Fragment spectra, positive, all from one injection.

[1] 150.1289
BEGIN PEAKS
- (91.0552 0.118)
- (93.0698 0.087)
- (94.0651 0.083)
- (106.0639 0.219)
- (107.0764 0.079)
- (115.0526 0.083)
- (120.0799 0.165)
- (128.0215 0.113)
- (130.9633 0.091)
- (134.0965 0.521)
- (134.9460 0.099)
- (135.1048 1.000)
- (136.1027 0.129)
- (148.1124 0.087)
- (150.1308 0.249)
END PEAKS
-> Ion formula C10H16N+; adduct and structure open. Class: Pyridines and derivatives. Estimated probability 1.00. Eluted at 3.7 min.
Peak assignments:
- 135.1048 = C9H13N+•
- 134.0965 = C9H12N+ (loss of CH4)
- 94.0651 = C6H8N+ (loss of C4H8)
- 93.0698 = C7H9+ (loss of C3H7N)
- 91.0552 = C7H7+ (loss of C3H9N)

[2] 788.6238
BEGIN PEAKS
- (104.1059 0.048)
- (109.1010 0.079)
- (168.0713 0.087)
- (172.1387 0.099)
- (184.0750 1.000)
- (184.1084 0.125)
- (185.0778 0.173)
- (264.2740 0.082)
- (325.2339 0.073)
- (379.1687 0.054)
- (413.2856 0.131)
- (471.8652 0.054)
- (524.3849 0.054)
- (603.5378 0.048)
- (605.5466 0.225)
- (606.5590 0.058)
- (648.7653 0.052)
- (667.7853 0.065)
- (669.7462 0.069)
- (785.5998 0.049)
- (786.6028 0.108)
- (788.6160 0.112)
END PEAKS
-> Level 3: PC 36:1 | C44H86NO8P | [M+H]+. Sum composition; the individual chains are not resolved. Eluted at 7.4 min.
Peak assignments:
- 788.6160 = precursor
- 606.5590 = C35H77NO4P+
- 603.5378 = C39H71O4+
- 379.1687 = C20H28O5P+
- 184.0750 = C5H15NO4P+
- 109.1010 = C8H13+

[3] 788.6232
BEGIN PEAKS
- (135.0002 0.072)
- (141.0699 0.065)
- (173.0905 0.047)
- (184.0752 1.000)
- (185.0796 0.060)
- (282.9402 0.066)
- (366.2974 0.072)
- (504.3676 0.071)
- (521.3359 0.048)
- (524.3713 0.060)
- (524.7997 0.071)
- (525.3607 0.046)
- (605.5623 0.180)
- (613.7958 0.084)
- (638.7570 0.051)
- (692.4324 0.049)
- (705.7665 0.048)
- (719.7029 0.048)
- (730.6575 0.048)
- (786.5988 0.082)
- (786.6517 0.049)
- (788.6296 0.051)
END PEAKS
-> Lipid: PC 36:1 (C44H86NO8P, [M+H]+). Only the total of carbons and double bonds is known. Eluted at 7.2 min.
Peak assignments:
- 788.6296 = precursor
- 525.3607 = C26H54O8P+
- 524.3713 = C26H55NO7P+
- 184.0752 = C5H15NO4P+
- 141.0699 = C11H9+

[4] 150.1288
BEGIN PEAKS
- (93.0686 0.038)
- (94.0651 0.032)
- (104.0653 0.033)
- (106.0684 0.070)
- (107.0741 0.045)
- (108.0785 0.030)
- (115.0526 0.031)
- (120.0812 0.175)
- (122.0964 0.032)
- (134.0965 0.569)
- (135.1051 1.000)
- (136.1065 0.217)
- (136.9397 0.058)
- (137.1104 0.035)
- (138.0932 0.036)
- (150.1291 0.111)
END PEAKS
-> Ion formula C10H16N+; adduct and structure open. Estimated probability 1.00. Eluted at 6.1 min.
Peak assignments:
- 150.1291 = precursor
- 135.1051 = C9H13N+•
- 134.0965 = C9H12N+ (loss of CH4)
- 120.0812 = C8H10N+ (loss of C2H6)

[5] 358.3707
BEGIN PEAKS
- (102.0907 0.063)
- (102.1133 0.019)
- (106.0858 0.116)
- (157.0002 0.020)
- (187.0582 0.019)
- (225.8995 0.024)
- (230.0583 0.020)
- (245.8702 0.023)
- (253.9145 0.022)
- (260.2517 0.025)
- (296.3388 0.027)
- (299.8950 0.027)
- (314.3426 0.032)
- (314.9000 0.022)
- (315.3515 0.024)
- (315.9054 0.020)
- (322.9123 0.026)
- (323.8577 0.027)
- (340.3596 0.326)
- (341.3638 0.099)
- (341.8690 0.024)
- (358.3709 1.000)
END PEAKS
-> Ion formula C22H48NO2+; adduct and structure open. Estimated probability 0.98. Eluted at 6.8 min.
Peak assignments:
- 358.3709 = precursor
- 340.3596 = C22H46NO+ (loss of H2O)
- 314.3426 = C20H44NO+ (loss of C2H4O)
- 106.0858 = C4H12NO2+

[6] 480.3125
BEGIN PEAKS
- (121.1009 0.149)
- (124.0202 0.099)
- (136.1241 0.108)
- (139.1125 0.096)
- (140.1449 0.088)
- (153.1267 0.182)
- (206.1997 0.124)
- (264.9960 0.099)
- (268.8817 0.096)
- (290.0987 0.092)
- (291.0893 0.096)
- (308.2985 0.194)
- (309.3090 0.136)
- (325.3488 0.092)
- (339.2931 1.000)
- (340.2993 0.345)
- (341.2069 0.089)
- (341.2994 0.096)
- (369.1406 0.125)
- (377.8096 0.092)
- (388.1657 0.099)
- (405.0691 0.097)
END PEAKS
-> Level 3: LPE 18:1 | C23H46NO7P | [M+H]+. Double-bond position and branching are not determined. Eluted at 6.3 min.
Peak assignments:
- 325.3488 = C22H45O+
- 140.1449 = C9H18N+
- 139.1125 = C9H15O+
- 121.1009 = C9H13+

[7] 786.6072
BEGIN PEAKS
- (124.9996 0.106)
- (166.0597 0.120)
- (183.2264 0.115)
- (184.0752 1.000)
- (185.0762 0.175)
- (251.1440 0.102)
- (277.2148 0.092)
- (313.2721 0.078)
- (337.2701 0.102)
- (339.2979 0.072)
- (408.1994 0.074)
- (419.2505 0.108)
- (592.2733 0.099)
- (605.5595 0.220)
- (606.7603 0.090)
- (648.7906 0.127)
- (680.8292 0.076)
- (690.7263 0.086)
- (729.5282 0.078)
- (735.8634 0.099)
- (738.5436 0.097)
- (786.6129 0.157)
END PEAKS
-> phosphatidylcholine; PC 36:2; C44H84NO8P; [M+H]+. Eluted at 7.1 min.
Peak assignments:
- 786.6129 = precursor
- 738.5436 = C42H77NO7P+ (loss of C2H8O)
- 605.5595 = C42H71NO+•
- 251.1440 = C18H19O+
- 184.0752 = C5H15NO4P+
- 124.9996 = C2H6O4P+

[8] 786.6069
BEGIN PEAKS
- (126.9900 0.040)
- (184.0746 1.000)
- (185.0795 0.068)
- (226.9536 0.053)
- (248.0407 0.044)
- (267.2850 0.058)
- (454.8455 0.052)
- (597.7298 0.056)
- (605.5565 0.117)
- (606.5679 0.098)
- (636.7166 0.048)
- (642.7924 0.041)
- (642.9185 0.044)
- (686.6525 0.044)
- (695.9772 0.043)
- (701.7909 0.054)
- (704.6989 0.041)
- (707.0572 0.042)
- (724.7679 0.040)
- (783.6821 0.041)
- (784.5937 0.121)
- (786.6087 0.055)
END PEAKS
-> PC 36:2, C44H84NO8P, [M+H]+; phosphatidylcholine by its class-specific fragments. Only the total of carbons and double bonds is known. Eluted at 7.5 min.
Peak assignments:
- 786.6087 = precursor
- 184.0746 = C5H15NO4P+

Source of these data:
Organism or sample type: Homo sapiens
MS platform: maXis
Preparation in this study: Mucus samples analysed by UPLC-MS/MS on a maXis QTOF instrument.
Study design: Mucus samples from cystic fibrosis patients (paired lung and sinus), non-CF sinusitis patients and healthy controls were profiled by LC-MS/MS. The design allows comparing sample site (lung vs sinus) within patients.
This injection: material: sinus mucus
Dataset: CF sinusitis samples
Tags: cystic fibrosis, sinusitis, sputum
